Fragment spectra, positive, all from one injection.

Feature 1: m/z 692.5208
184.0737 (100%) (C5H15NO4P+) / 86.0970 (28%) (C5H12N+) / 125.0002 (19%) (C2H6O4P+) / 60.0816 (6%) (C3H10N+) / 551.5024 (5%) / 98.9849 (3%) / 692.5237 (3%) (precursor) / 71.0736 (2%) / 57.0707 (2%)
Assignment: Composition C37H75NO8P+; not identified further. Class: Glycerophospholipids. Retention time: 3.7 min.

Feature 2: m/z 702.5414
339.2897 (100%) (C21H39O3+) / 364.2615 (26%) (C18H39NO4P+) / 69.0707 (20%) (C5H9+) / 81.0706 (16%) (C6H9+) / 95.0861 (15%) (C7H11+) / 67.0550 (15%) (C5H7+) / 313.2740 (14%) (C19H37O3+) / 55.0551 (13%) (C4H7+) / 83.0862 (12%) (C6H11+) / 57.0707 (9%) (C4H9+) / 93.0705 (9%) (C7H9+) / 266.2847 (8%) (C18H36N+) / 121.1016 (8%) (C9H13+) / 97.1017 (8%) (C7H13+) / 109.1017 (7%) (C8H13+) / 79.0550 (7%) (C6H7+) / 57.0344 (6%) (C3H5O+) / 107.0860 (6%) (C8H11+)
Assignment: [M+H]+ of PE O-34:2, C39H76NO7P. Retention time: 4.3 min.

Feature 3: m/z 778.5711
387.2896 (100%) (C25H39O3+) / 67.0550 (58%) (C5H7+) / 389.3050 (53%) / 91.0548 (51%) (C7H7+) / 81.0706 (46%) (C6H9+) / 93.0705 (41%) (C7H9+) / 79.0550 (40%) (C6H7+) / 95.0861 (32%) (C7H11+) / 392.2930 (30%) (C20H43NO4P+) / 105.0705 (26%) (C8H9+) / 69.0706 (20%) (C5H9+) / 55.0551 (19%) (C4H7+) / 119.0860 (18%) (C9H11+) / 107.0860 (17%) (C8H11+) / 390.2763 (15%) / 131.0858 (12%) (C10H11+) / 121.1014 (12%) (C9H13+) / 57.0707 (12%) (C4H9+)
Assignment: Composition C45H81NO7P+; not identified further. Class: Glycerophospholipids. Retention time: 4.2 min.

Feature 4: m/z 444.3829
444.3848 (100%) (precursor) / 81.0705 (14%) (C6H9+) / 426.3745 (11%) (C29H48NO+) / 95.0863 (9%) (C7H11+) / 107.0862 (6%) (C8H11+) / 109.1015 (5%) (C8H13+) / 83.0862 (5%) (C6H11+) / 206.2058 (5%) / 427.4366 (5%) / 394.3162 (4%) / 349.1224 (4%) / 74.9081 (4%) / 205.8300 (4%)
Assignment: Composition C29H50NO2+; not identified further. Retention time: 3.9 min.
Possible structures for C29H49NO2 [M+H]+ (probability): CC(C)CCCC(C)C1CCC2C3CC4OC45CC(CC(N)=O)CCC5(C)C3CCC12C (0.08); CCC(C=CC(C)C1CCC2C3CC(=NO)C4CC(O)CCC4(C)C3CCC12C)C(C)C (0.06); CC(C)CCCC(C)C1CCC2C3C(N)C(C=O)C4CC(C=O)CCC4(C)C3CCC12C (0.03); something else (0.83)

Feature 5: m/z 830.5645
184.0737 (100%) / 86.0971 (56%) (C5H12N+) / 146.9821 (30%) (C2H5NaO4P+) / 647.5001 (22%) / 125.0004 (19%) / 830.5660 (14%) (precursor) / 771.4939 (14%) (C43H73NaO8P+) / 71.0738 (9%) / 67.0550 (8%) (C5H7+) / 81.0708 (7%) (C6H9+) / 91.0550 (6%) (C7H7+) / 60.0816 (6%) (C3H10N+) / 95.0862 (5%) (C7H11+) / 105.0707 (5%) (C8H9+) / 98.9848 (5%) / 185.0776 (4%) / 69.0708 (4%) / 79.0549 (3%)
Assignment: Composition C46H82NNaO8P+; not identified further. Retention time: 4.0 min.

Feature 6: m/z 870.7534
81.0706 (100%) (C6H9+) / 67.0550 (94%) (C5H7+) / 573.4893 (81%) (C37H65O4+) / 95.0862 (74%) (C7H11+) / 184.0740 (48%) (C9H12O4+•) / 575.5021 (48%) / 93.0706 (41%) (C7H9+) / 597.4889 (36%) (C39H65O4+) / 599.5031 (33%) / 69.0707 (33%) (C5H9+) / 79.0550 (32%) (C6H7+) / 83.0864 (25%) (C6H11+) / 109.1020 (25%) (C8H13+) / 121.1013 (22%) (C9H13+) / 91.0548 (22%) (C7H7+) / 107.0861 (17%) (C8H11+) / 105.0706 (17%) (C8H9+) / 86.0973 (15%) (C5H12N+)
Assignment: Formula only (level 4): ion C55H100NO6+; adduct uncertain. Retention time: 5.3 min.

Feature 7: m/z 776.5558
385.2741 (100%) / 184.0737 (71%) (C5H15NO4P+) / 91.0548 (37%) (C7H7+) / 105.0704 (29%) (C8H9+) / 67.0551 (29%) (C5H7+) / 392.2942 (27%) (C20H43NO4P+) / 79.0550 (27%) (C6H7+) / 81.0706 (26%) (C6H9+) / 95.0862 (21%) (C7H11+) / 93.0705 (19%) (C7H9+) / 86.0971 (14%) (C5H12N+) / 294.3156 (12%) / 125.0004 (12%) (C2H6O4P+) / 69.0707 (12%) (C5H9+) / 131.0863 (10%) (C10H11+) / 117.0706 (10%) (C9H9+) / 107.0857 (9%) (C8H11+) / 57.0707 (9%) (C4H9+)
Assignment: Composition C45H79NO7P+; not identified further. Class: Glycerophospholipids. Retention time: 4.9 min.

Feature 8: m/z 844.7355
184.0737 (100%) (C9H12O4+•) / 547.4725 (72%) (C35H63O4+) / 67.0550 (61%) (C5H7+) / 81.0706 (54%) (C6H9+) / 95.0861 (47%) (C7H11+) / 599.5034 (35%) / 86.0970 (34%) (C5H12N+) / 573.4851 (28%) / 69.0707 (22%) (C5H9+) / 93.0705 (18%) (C7H9+) / 109.1016 (17%) (C8H13+) / 79.0551 (16%) (C6H7+) / 125.0000 (15%) / 107.0863 (14%) (C8H11+) / 545.4546 (13%) / 121.1010 (12%) (C9H13+) / 71.0863 (12%) (C5H11+) / 91.0548 (12%) (C7H7+)
Assignment: Formula only (level 4): ion C53H98NO6+; adduct uncertain. Retention time: 5.0 min.

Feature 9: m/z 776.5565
385.2741 (100%) / 91.0549 (32%) (C7H7+) / 67.0550 (31%) (C5H7+) / 79.0550 (28%) (C6H7+) / 392.2926 (28%) (C20H43NO4P+) / 93.0705 (23%) (C7H9+) / 81.0706 (21%) (C6H9+) / 105.0704 (16%) (C8H9+) / 95.0861 (14%) (C7H11+) / 184.0738 (12%) (C5H15NO4P+) / 294.3155 (10%) / 117.0703 (10%) (C9H9+) / 119.0860 (10%) (C9H11+) / 131.0859 (9%) (C10H11+) / 55.0551 (9%) (C4H7+) / 107.0860 (9%) (C8H11+) / 69.0707 (8%) (C5H9+) / 387.2895 (7%) (C25H39O3+)
Assignment: Composition C45H79NO7P+; not identified further. Class: Glycerophospholipids. Retention time: 4.0 min.

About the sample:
MS platform: Q Exactive Plus
Preparation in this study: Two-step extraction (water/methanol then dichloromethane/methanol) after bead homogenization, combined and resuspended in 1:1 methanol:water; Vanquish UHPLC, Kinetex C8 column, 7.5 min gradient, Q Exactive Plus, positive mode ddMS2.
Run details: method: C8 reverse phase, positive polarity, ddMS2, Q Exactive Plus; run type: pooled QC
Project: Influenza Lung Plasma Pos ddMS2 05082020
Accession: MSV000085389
